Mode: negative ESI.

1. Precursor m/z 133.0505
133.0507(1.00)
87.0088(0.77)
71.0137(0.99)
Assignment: The ion is C5H9O4-.
Peaks:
71.0137 C3H3O2- (C2H6O2 lost)
87.0088 C3H3O3- (C2H6O lost)
133.0507 C5H9O4- precursor

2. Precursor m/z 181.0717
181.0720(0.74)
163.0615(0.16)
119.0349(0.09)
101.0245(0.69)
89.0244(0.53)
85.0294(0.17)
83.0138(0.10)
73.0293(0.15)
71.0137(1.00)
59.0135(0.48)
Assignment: [M-H]- of C6H14O6. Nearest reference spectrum Mannitol, OCC(O)C(O)C(O)C(O)CO; the fit is partial, so an isomer is as likely. Compound class: Organic oxygen compounds > Organooxygen compounds.
Peaks:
59.0135 C2H3O2- (C4H10O4 lost)
71.0137 C3H3O2- (C3H10O4 lost)
73.0293 C3H5O2- (C3H8O4 lost)
83.0138 C4H3O2- (C2H10O4 lost)
85.0294 C4H5O2- (C2H8O4 lost)
89.0244 C3H5O3- (C3H8O3 lost)
101.0245 C4H5O3- (C2H8O3 lost)
119.0349 C4H7O4- (C2H6O2 lost)
163.0615 C6H11O5- (H2O lost)
181.0720 C6H13O6- precursor

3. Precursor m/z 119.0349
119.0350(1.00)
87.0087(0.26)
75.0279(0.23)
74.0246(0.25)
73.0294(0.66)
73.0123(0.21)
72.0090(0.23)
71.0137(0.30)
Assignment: The ion is C4H7O4-.
Peaks:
71.0137 C3H3O2- (CH4O2 lost)
73.0294 C3H5O2- (CH2O2 lost)
87.0087 C3H3O3- (CH4O lost)
119.0350 C4H7O4- precursor

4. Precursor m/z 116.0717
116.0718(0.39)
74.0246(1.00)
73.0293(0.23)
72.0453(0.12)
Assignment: C5H10NO2-; most likely C5H11NO2 as [M-H]-. No structure assigned.
Ranked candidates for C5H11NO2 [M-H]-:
Amyl nitrite, CC(C)CCON=O, p=11%
not listed, p=89%
Peaks:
72.0453 C3H6NO- (C2H4O lost)
73.0293 C3H5O2- (C2H5N lost)
74.0246 C2H4NO2- (C3H6 lost)
116.0718 C5H10NO2- precursor

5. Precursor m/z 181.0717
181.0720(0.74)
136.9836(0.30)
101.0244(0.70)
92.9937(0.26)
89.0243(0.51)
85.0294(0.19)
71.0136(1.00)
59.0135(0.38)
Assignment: Formula C6H14O6, ion [M-H]-. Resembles Mannitol (OCC(O)C(O)C(O)C(O)CO) but not peak for peak; possibly an isomer. Compound class: Organooxygen compounds. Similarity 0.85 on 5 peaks.
Peaks:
59.0135 C2H3O2- (C4H10O4 lost)
71.0136 C3H3O2- (C3H10O4 lost)
85.0294 C4H5O2- (C2H8O4 lost)
89.0243 C3H5O3- (C3H8O3 lost)
101.0244 C4H5O3- (C2H8O3 lost)
181.0720 C6H13O6- precursor

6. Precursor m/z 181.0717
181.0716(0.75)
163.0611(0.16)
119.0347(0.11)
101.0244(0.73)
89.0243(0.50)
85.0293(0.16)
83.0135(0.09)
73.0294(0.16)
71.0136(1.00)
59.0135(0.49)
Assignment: [M-H]- of C6H14O6. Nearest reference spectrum Mannitol, OCC(O)C(O)C(O)C(O)CO; the fit is partial, so an isomer is as likely. Compound class: Organic oxygen compounds / Organooxygen compounds.
Peaks:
59.0135 C2H3O2- (C4H10O4 lost)
71.0136 C3H3O2- (C3H10O4 lost)
73.0294 C3H5O2- (C3H8O4 lost)
83.0135 C4H3O2- (C2H10O4 lost)
85.0293 C4H5O2- (C2H8O4 lost)
89.0243 C3H5O3- (C3H8O3 lost)
101.0244 C4H5O3- (C2H8O3 lost)
119.0347 C4H7O4- (C2H6O2 lost)
163.0611 C6H11O5- (H2O lost)
181.0716 C6H13O6- precursor

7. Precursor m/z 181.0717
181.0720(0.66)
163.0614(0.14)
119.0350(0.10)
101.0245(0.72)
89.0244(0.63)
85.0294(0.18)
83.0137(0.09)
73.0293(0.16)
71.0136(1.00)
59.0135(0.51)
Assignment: [M-H]- of C6H14O6. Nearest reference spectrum Mannitol, OCC(O)C(O)C(O)C(O)CO; the fit is partial, so an isomer is as likely. Compound class: Organic oxygen compounds / Organooxygen compounds.
Peaks:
59.0135 C2H3O2- (C4H10O4 lost)
71.0136 C3H3O2- (C3H10O4 lost)
73.0293 C3H5O2- (C3H8O4 lost)
83.0137 C4H3O2- (C2H10O4 lost)
85.0294 C4H5O2- (C2H8O4 lost)
89.0244 C3H5O3- (C3H8O3 lost)
101.0245 C4H5O3- (C2H8O3 lost)
119.0350 C4H7O4- (C2H6O2 lost)
163.0614 C6H11O5- (H2O lost)
181.0720 C6H13O6- precursor

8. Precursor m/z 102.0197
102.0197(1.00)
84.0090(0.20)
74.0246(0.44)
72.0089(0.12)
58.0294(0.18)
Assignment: C3H4NO3-; most likely C3H5NO3 as [M-H]-. No structure assigned. Class: Carboxylic acids and derivatives.
Ranked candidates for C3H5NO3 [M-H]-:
N-formylglycine, O=CNCC(=O)O, p=22%
N-formyl-2-hydroxyacetamide, O=CNC(=O)CO, p=7%
2-hydroxy-1,3-oxazolidin-5-one, O=C1CNC(O)O1, p=5%
3-amino-4-hydroxyoxetan-2-one, NC1C(=O)OC1O, p=3%
not listed, p=63%
Peaks:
58.0294 C2H4NO- (CO2 lost)
72.0089 C2H2NO2- (CH2O lost)
74.0246 C2H4NO2- (CO lost)
84.0090 C3H2NO2- (H2O lost)
102.0197 C3H4NO3- precursor

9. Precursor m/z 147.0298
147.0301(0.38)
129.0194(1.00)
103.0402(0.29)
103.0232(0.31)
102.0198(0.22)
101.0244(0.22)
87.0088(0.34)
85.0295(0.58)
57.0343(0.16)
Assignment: The ion is C5H7O5-.
Peaks:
57.0343 C3H5O- (C2H2O4 lost)
85.0295 C4H5O2- (CH2O3 lost)
87.0088 C3H3O3- (C2H4O2 lost)
101.0244 C4H5O3- (CH2O2 lost)
103.0402 C4H7O3- (CO2 lost)
129.0194 C5H5O4- (H2O lost)
147.0301 C5H7O5- precursor

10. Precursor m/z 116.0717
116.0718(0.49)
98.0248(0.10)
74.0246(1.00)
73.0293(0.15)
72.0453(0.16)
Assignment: The ion is C5H10NO2-. May be an in-source fragment.
Peaks:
72.0453 C3H6NO- (C2H4O lost)
73.0293 C3H5O2- (C2H5N lost)
74.0246 C2H4NO2- (C3H6 lost)
116.0718 C5H10NO2- precursor

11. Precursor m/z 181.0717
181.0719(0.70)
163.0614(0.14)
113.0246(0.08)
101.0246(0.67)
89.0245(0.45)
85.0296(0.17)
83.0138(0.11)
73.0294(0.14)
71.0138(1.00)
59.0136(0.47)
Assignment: [M-H]- of C6H14O6. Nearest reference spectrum Mannitol, C(O)C(O)C(O)C(O)C(O)CO; the fit is partial, so an isomer is as likely. Compound class: Organic oxygen compounds / Organooxygen compounds.
Peaks:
59.0136 C2H3O2- (C4H10O4 lost)
71.0138 C3H3O2- (C3H10O4 lost)
73.0294 C3H5O2- (C3H8O4 lost)
83.0138 C4H3O2- (C2H10O4 lost)
85.0296 C4H5O2- (C2H8O4 lost)
89.0245 C3H5O3- (C3H8O3 lost)
101.0246 C4H5O3- (C2H8O3 lost)
113.0246 C5H5O3- (CH8O3 lost)
163.0614 C6H11O5- (H2O lost)
181.0719 C6H13O6- precursor

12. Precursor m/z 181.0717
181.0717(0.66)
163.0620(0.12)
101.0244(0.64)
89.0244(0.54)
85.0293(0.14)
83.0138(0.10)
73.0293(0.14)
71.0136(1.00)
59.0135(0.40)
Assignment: [M-H]- of C6H14O6. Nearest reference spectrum Mannitol, OCC(O)C(O)C(O)C(O)CO; the fit is partial, so an isomer is as likely. Compound class: Organic oxygen compounds / Organooxygen compounds. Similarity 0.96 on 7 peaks.
Peaks:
59.0135 C2H3O2- (C4H10O4 lost)
71.0136 C3H3O2- (C3H10O4 lost)
73.0293 C3H5O2- (C3H8O4 lost)
85.0293 C4H5O2- (C2H8O4 lost)
89.0244 C3H5O3- (C3H8O3 lost)
101.0244 C4H5O3- (C2H8O3 lost)
163.0620 C6H11O5- (H2O lost)
181.0717 C6H13O6- precursor
